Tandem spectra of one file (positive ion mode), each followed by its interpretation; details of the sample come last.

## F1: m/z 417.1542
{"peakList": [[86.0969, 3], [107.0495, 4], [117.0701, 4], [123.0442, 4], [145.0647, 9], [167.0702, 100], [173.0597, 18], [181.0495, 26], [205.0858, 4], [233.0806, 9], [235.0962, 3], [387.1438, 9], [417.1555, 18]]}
Ion formula C22H25O8+; adduct and structure open. Class: Furanoid lignans. (p = 0.99). RT = 546 s.
Peaks: 117.0701 C9H9+ | 145.0647 C10H9O+ | 167.0702 C9H11O3+ | 173.0597 C11H9O2+ | 181.0495 C9H9O4+ | 205.0858 C12H13O3+ | 233.0806 C13H13O4+ | 387.1438 C21H23O7+ (loss of CH2O) | 417.1555 C22H25O8+ precursor
Candidates for C22H26O9 [M+H-H2O]+, with the chance of each: Ciwujiatone, COc1cc(C(=O)C2COC(c3cc(OC)c(O)c(OC)c3)C2CO)cc(OC)c1O 0.34 | none of these 0.66

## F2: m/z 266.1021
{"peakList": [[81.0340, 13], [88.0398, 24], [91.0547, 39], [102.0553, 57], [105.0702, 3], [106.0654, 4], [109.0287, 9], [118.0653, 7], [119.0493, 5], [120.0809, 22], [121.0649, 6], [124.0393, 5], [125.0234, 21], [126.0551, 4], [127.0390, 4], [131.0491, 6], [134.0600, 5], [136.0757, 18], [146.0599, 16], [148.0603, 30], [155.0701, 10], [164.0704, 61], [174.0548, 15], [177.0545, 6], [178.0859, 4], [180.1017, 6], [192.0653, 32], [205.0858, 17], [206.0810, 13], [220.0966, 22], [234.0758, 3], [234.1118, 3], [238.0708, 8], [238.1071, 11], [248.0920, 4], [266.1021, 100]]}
Likely formula C13H15NO5 ([M+H]+, ion C13H16NO5+). (p = 0.84). RT = 546 s.
Peaks: 81.0340 C5H5O+ | 88.0398 C3H6NO2+ | 91.0547 C7H7+ | 102.0553 C4H8NO2+ | 105.0702 C8H9+ | 106.0654 C7H8N+ | 109.0287 C6H5O2+ | 118.0653 C8H8N+ | 119.0493 C8H7O+ | 120.0809 C8H10N+ | 121.0649 C8H9O+ | 124.0393 C6H6NO2+ | 125.0234 C6H5O3+ | 126.0551 C6H8NO2+ | 127.0390 C6H7O3+ | 131.0491 C9H7O+ | 134.0600 C8H8NO+ | 136.0757 C8H10NO+ | 146.0599 C9H8NO+ | 148.0603 C5H10NO4+ | 155.0701 C8H11O3+ | 164.0704 C9H10NO2+ | 174.0548 C10H8NO2+ (loss of C3H8O3) | 177.0545 C10H9O3+ (loss of C3H7NO2) | 178.0859 C10H12NO2+ (loss of C3H4O3) | 180.1017 C10H14NO2+ (loss of C3H2O3) | 192.0653 C10H10NO3+ (loss of C3H6O2) | 205.0858 C12H13O3+ (loss of CH3NO2) | 206.0810 C11H12NO3+ (loss of C2H4O2) | 220.0966 C12H14NO3+ (loss of CH2O2) | 234.0758 C12H12NO4+ (loss of CH4O) | 238.0708 C11H12NO5+ (loss of C2H4) | 238.1071 C12H16NO4+ (loss of CO) | 248.0920 C13H14NO4+ (loss of H2O) | 266.1021 C13H16NO5+ precursor

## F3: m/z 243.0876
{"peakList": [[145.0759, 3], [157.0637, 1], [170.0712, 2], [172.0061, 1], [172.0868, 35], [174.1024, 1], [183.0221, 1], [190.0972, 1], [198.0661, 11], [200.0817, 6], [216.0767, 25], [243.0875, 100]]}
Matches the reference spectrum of lumichrome. Formula C12H10N4O2, ion [M+H]+, structure c12nc3cc(C)c(C)cc3nc1[nH]c(=O)[nH]c2=O. (Pteridines and derivatives). RT = 547 s.
Peaks: 145.0759 C9H9N2+ (loss of C3H2N2O2) | 170.0712 C10H8N3+ (loss of C2H3NO2) | 172.0868 C10H10N3+ (loss of C2HNO2) | 198.0661 C11H8N3O+ (loss of CH3NO) | 200.0817 C11H10N3O+ (loss of HNCO) | 216.0767 C11H10N3O2+ (loss of HCN) | 243.0875 C12H11N4O2+ precursor

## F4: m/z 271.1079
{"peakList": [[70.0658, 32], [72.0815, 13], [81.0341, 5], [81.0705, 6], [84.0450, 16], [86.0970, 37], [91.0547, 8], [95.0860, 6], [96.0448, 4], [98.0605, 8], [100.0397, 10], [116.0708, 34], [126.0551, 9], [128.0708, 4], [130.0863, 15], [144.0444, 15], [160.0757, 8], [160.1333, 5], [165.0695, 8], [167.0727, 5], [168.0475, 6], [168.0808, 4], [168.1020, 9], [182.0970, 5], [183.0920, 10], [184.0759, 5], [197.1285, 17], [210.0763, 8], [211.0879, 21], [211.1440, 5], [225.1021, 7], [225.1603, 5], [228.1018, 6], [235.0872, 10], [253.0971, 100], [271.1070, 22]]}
Tentative composition C15H15N2O3+. This ion alone may not settle the call. (p = 0.51). RT = 555 s.
Peaks: 70.0658 C4H8N+ | 81.0341 C5H5O+ | 81.0705 C6H9+ | 84.0450 C4H6NO+ | 91.0547 C7H7+ | 95.0860 C7H11+ | 96.0448 C5H6NO+ | 98.0605 C5H8NO+ | 100.0397 C4H6NO2+ | 116.0708 C5H10NO2+ | 126.0551 C6H8NO2+ | 128.0708 C6H10NO2+ | 144.0444 C9H6NO+ | 160.0757 C10H10NO+ | 165.0695 C13H9+ | 168.0808 C12H10N+ | 182.0970 C13H12N+ (loss of C2H3NO3) | 183.0920 C12H11N2+ (loss of C3H4O3) | 184.0759 C12H10NO+ (loss of C3H5NO2) | 211.0879 C13H11N2O+ (loss of C2H4O2) | 225.1021 C14H13N2O+ (loss of CH2O2) | 228.1018 C14H14NO2+ (loss of HNCO) | 235.0872 C15H11N2O+ (loss of 2 H2O) | 253.0971 C15H13N2O2+ (loss of H2O) | 271.1070 C15H15N2O3+ precursor

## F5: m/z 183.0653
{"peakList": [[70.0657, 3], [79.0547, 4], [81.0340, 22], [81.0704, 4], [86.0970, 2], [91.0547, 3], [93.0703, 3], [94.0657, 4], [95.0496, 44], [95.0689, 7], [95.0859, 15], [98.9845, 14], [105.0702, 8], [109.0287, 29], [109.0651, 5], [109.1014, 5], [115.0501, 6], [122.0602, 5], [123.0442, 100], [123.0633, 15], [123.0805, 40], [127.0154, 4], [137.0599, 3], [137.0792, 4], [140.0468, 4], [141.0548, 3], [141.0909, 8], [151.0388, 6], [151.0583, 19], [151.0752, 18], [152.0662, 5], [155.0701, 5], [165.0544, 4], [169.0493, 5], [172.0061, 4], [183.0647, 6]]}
Likely formula C9H10O4 ([M+H]+, ion C9H11O4+). (p = 0.83). RT = 558 s.
Peaks: 79.0547 C6H7+ | 81.0340 C5H5O+ | 81.0704 C6H9+ | 95.0496 C6H7O+ (loss of C3H4O3) | 95.0859 C7H11+ (loss of C2O4) | 105.0702 C8H9+ (loss of CH2O4) | 109.0287 C6H5O2+ (loss of C3H6O2) | 109.0651 C7H9O+ (loss of C2H2O3) | 123.0442 C7H7O2+ (loss of C2H4O2) | 151.0388 C8H7O3+ (loss of CH4O) | 155.0701 C8H11O3+ (loss of CO) | 169.0493 C8H9O4+ (loss of CH2) | 183.0647 C9H11O4+ precursor

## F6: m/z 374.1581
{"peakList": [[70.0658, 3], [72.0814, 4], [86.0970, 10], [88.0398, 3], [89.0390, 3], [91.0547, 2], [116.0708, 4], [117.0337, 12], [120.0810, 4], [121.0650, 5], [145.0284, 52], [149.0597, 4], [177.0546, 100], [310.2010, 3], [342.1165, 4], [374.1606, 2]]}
Ion formula C20H24NO6+; adduct and structure open. (p = 0.99). RT = 564 s.
Peaks: 72.0814 C4H10N+ | 86.0970 C5H12N+ | 117.0337 C8H5O+ | 121.0650 C8H9O+ | 145.0284 C9H5O2+ | 149.0597 C9H9O2+ | 177.0546 C10H9O3+ | 374.1606 C20H24NO6+ precursor

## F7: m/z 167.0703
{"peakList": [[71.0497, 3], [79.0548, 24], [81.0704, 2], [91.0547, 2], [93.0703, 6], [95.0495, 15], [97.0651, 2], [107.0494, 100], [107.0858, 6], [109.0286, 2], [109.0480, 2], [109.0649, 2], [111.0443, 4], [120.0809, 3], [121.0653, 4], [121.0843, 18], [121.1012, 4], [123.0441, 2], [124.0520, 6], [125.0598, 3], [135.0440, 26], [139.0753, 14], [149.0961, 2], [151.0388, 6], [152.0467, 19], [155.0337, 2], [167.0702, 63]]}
Ion formula C9H11O3+; adduct and structure open. (p = 1.00). RT = 565 s.
Peaks: 79.0548 C6H7+ (loss of C3H4O3) | 93.0703 C7H9+ (loss of C2H2O3) | 95.0495 C6H7O+ (loss of C3H4O2) | 107.0494 C7H7O+ (loss of C2H4O2) | 135.0440 C8H7O2+ (loss of CH4O) | 139.0753 C8H11O2+ (loss of CO) | 151.0388 C8H7O3+ (loss of CH4) | 152.0467 C8H8O3+• | 167.0702 C9H11O3+ precursor

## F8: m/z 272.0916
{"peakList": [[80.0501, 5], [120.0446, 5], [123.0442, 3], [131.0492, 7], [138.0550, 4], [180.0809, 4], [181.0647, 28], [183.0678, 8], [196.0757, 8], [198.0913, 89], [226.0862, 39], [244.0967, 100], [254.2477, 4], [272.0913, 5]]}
Ion formula C15H14NO4+; adduct and structure open. Class: Carboxylic acids and derivatives. (p = 0.99). RT = 566 s.
Peaks: 80.0501 C5H6N+ | 120.0446 C7H6NO+ | 131.0492 C9H7O+ | 138.0550 C7H8NO2+ | 181.0647 C13H9O+ (loss of C2H5NO3) | 196.0757 C13H10NO+ (loss of C2H4O3) | 198.0913 C13H12NO+ (loss of C2H2O3) | 226.0862 C14H12NO2+ (loss of CH2O2) | 244.0967 C14H14NO3+ (loss of CO) | 272.0913 C15H14NO4+ precursor

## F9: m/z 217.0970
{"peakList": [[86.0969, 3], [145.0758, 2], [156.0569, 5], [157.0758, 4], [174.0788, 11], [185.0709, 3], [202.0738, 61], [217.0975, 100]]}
Likely formula C12H12N2O2 ([M+H]+, ion C12H13N2O2+). (p = 0.92). RT = 569 s.
Peaks: 157.0758 C10H9N2+ (loss of C2H4O2) | 174.0788 C10H10N2O+• | 185.0709 C11H9N2O+ (loss of CH4O) | 202.0738 C11H10N2O2+• | 217.0975 C12H13N2O2+ precursor

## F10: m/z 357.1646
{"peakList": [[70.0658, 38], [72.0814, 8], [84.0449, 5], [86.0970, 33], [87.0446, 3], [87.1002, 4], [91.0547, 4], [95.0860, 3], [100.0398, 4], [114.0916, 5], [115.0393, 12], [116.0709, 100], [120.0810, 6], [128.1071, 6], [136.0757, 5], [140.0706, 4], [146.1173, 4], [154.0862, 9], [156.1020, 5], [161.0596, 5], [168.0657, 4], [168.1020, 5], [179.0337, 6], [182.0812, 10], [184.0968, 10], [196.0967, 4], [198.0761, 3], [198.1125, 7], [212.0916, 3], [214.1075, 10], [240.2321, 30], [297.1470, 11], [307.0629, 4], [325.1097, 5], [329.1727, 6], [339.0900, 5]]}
Likely formula C16H24N2O7 ([M+H]+, ion C16H25N2O7+). Class: Carboxylic acids and derivatives. (p = 0.93). RT = 569 s.
Peaks: 70.0658 C4H8N+ | 72.0814 C4H10N+ | 84.0449 C4H6NO+ | 86.0970 C5H12N+ | 100.0398 C4H6NO2+ | 114.0916 C6H12NO+ | 115.0393 C5H7O3+ | 116.0709 C5H10NO2+ | 120.0810 C8H10N+ | 128.1071 C7H14NO+ | 136.0757 C8H10NO+ | 154.0862 C8H12NO2+ | 156.1020 C8H14NO2+ | 161.0596 C10H9O2+ | 168.0657 C8H10NO3+ | 168.1020 C9H14NO2+ | 179.0337 C9H7O4+ | 182.0812 C9H12NO3+ | 184.0968 C9H14NO3+ | 196.0967 C10H14NO3+ | 198.1125 C10H16NO3+ | 214.1075 C10H16NO4+

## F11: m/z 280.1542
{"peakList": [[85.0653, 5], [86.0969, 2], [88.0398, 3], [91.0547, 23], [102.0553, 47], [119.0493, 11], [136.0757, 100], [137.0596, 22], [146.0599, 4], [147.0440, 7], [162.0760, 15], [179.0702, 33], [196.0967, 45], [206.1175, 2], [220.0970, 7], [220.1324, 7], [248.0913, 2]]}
Level 3: related to the [M+H]+ ion of 3-hydroxypentanoyl tyrosine, CCC(O)CC(=O)NC(Cc1ccc(O)cc1)C(=O)O, with +CH2 -O (-1.9793 Da). Likely C15H21NO4, observed as [M+H]+. Treat the relationship as a lead only. RT = 571 s.
Peaks: 85.0653 C5H9O+ | 91.0547 C7H7+ | 119.0493 C8H7O+ | 136.0757 C8H10NO+ | 137.0596 C8H9O2+ | 147.0440 C9H7O2+ | 179.0702 C10H11O3+ | 196.0967 C10H14NO3+ (loss of C5H8O) | 220.0970 C12H14NO3+ (loss of C3H8O)

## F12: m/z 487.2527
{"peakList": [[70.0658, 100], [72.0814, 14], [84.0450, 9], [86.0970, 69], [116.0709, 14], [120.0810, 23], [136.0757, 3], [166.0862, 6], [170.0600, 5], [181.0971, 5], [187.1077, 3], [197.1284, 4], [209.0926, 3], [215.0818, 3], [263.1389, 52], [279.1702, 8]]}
Ion formula C25H35N4O6+; adduct and structure open. (p = 0.98). RT = 572 s.
Peaks: 70.0658 C4H8N+ | 72.0814 C4H10N+ | 84.0450 C4H6NO+ | 86.0970 C5H12N+ | 116.0709 C5H10NO2+ | 120.0810 C8H10N+ | 166.0862 C9H12NO2+ | 170.0600 C11H8NO+ | 181.0971 C9H13N2O2+ | 263.1389 C14H19N2O3+ | 279.1702 C15H23N2O3+

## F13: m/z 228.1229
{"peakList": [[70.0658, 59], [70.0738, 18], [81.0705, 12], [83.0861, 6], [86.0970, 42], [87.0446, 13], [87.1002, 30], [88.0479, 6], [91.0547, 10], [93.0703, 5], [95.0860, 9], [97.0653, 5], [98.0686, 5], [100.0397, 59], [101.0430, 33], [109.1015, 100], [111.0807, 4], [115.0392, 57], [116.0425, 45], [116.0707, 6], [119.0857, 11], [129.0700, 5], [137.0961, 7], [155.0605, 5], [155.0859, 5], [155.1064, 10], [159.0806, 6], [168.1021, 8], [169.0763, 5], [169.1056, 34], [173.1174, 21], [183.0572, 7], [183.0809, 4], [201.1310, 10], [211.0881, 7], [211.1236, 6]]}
Ion formula C11H18NO4+; adduct and structure open. (p = 0.98). RT = 575 s.
Peaks: 70.0658 C4H8N+ | 81.0705 C6H9+ | 83.0861 C6H11+ | 86.0970 C5H12N+ | 87.0446 C4H7O2+ | 91.0547 C7H7+ | 93.0703 C7H9+ | 95.0860 C7H11+ | 97.0653 C6H9O+ | 100.0397 C4H6NO2+ | 109.1015 C8H13+ | 111.0807 C7H11O+ | 115.0392 C5H7O3+ | 116.0707 C5H10NO2+ | 119.0857 C9H11+ | 129.0700 C10H9+ (loss of CH9NO4) | 137.0961 C9H13O+ (loss of C2H5NO3) | 155.1064 C9H15O2+ (loss of C2H3NO2) | 168.1021 C9H14NO2+ (loss of C2H4O2) | 173.1174 C9H17O3+ (loss of C2HNO)

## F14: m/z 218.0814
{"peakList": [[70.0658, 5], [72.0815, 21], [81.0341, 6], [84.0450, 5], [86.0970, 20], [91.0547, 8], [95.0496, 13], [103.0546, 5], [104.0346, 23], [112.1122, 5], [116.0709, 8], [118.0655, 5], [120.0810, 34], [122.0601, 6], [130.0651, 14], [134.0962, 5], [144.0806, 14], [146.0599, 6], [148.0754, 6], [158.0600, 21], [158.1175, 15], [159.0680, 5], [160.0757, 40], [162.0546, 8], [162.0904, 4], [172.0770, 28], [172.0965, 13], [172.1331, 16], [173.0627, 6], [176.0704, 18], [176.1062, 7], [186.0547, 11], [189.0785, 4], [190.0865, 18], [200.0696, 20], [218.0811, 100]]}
Ion formula C12H12NO3+; adduct and structure open. (p = 0.98). RT = 576 s.
Peaks: 70.0658 C4H8N+ | 81.0341 C5H5O+ | 84.0450 C4H6NO+ | 91.0547 C7H7+ | 95.0496 C6H7O+ | 103.0546 C8H7+ | 104.0346 C3H6NO3+ | 118.0655 C8H8N+ | 120.0810 C8H10N+ (loss of C4H2O3) | 122.0601 C7H8NO+ (loss of C5H4O2) | 130.0651 C9H8N+ (loss of C3H4O3) | 134.0962 C9H12N+ (loss of C3O3) | 144.0806 C10H10N+ (loss of C2H2O3) | 146.0599 C9H8NO+ (loss of C3H4O2) | 148.0754 C9H10NO+ (loss of C3H2O2) | 158.0600 C10H8NO+ (loss of C2H4O2) | 159.0680 C10H9NO+• | 160.0757 C10H10NO+ (loss of C2H2O2) | 162.0546 C9H8NO2+ (loss of C3H4O) | 172.0770 C11H10NO+ (loss of CH2O2) | 176.0704 C10H10NO2+ (loss of C2H2O) | 186.0547 C11H8NO2+ (loss of CH4O) | 189.0785 C11H11NO2+• | 190.0865 C11H12NO2+ (loss of CO) | 218.0811 C12H12NO3+ precursor
Candidates for C12H11NO3 [M+H]+, with the chance of each: 3-phenyl-2-(prop-2-ynoylamino)propanoic acid, C#CC(=O)NC(Cc1ccccc1)C(=O)O 0.07 | N-(1,3-benzodioxol-5-yl)pent-4-ynamide, C#CCCC(=O)Nc1ccc2c(c1)OCO2 0.04 | none of these 0.89

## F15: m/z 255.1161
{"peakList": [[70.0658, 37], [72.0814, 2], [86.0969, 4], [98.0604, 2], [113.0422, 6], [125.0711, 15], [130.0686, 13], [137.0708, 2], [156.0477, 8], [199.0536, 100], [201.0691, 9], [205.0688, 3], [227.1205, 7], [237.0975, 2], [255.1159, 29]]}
Ion formula C12H19N2O2S+; adduct and structure open. (p = 0.99). RT = 577 s.
Peaks: 70.0658 C4H8N+ | 86.0969 C5H12N+ | 113.0422 C6H9S+ | 125.0711 C6H9N2O+ | 130.0686 C6H12NS+ | 156.0477 C7H10NOS+ (loss of C5H9NO) | 199.0536 C8H11N2O2S+ (loss of C4H8) | 201.0691 C8H13N2O2S+ (loss of C4H6) | 255.1159 C12H19N2O2S+ precursor

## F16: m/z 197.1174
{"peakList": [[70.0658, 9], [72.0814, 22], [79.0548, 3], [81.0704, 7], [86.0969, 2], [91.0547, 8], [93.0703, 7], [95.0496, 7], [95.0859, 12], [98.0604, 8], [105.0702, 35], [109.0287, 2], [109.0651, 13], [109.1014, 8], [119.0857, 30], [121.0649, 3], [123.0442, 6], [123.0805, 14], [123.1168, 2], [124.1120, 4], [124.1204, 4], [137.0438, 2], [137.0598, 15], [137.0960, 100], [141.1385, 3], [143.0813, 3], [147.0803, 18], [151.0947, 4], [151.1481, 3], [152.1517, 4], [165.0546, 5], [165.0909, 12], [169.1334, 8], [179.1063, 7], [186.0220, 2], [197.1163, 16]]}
Ion formula C11H17O3+; adduct and structure open. (p = 1.00). RT = 578 s.
Peaks: 81.0704 C6H9+ | 91.0547 C7H7+ | 93.0703 C7H9+ | 95.0496 C6H7O+ | 95.0859 C7H11+ | 105.0702 C8H9+ (loss of C3H8O3) | 109.0651 C7H9O+ (loss of C4H8O2) | 109.1014 C8H13+ (loss of C3H4O3) | 119.0857 C9H11+ (loss of C2H6O3) | 123.0442 C7H7O2+ (loss of C4H10O) | 123.0805 C8H11O+ (loss of C3H6O2) | 137.0598 C8H9O2+ (loss of C3H8O) | 137.0960 C9H13O+ (loss of C2H4O2) | 147.0803 C10H11O+ (loss of CH6O2) | 165.0909 C10H13O2+ (loss of CH4O) | 179.1063 C11H15O2+ (loss of H2O) | 197.1163 C11H17O3+ precursor

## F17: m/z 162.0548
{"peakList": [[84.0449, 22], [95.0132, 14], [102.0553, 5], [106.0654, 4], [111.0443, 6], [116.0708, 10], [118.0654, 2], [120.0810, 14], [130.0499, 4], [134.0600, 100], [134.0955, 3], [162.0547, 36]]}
Ion formula C9H8NO2+; adduct and structure open. (p = 0.99). RT = 579 s.
Peaks: 95.0132 C5H3O2+ (loss of C4H5N) | 134.0600 C8H8NO+ (loss of CO) | 162.0547 C9H8NO2+ precursor

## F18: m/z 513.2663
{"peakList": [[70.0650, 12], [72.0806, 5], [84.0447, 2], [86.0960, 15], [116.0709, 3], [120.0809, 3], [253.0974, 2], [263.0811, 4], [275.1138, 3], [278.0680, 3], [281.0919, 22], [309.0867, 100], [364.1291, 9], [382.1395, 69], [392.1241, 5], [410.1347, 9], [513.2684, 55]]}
Not annotated. RT = 580 s

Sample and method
Mass spectrometer: Q Exactive
Extract: methanol
Run type: medium control
Study: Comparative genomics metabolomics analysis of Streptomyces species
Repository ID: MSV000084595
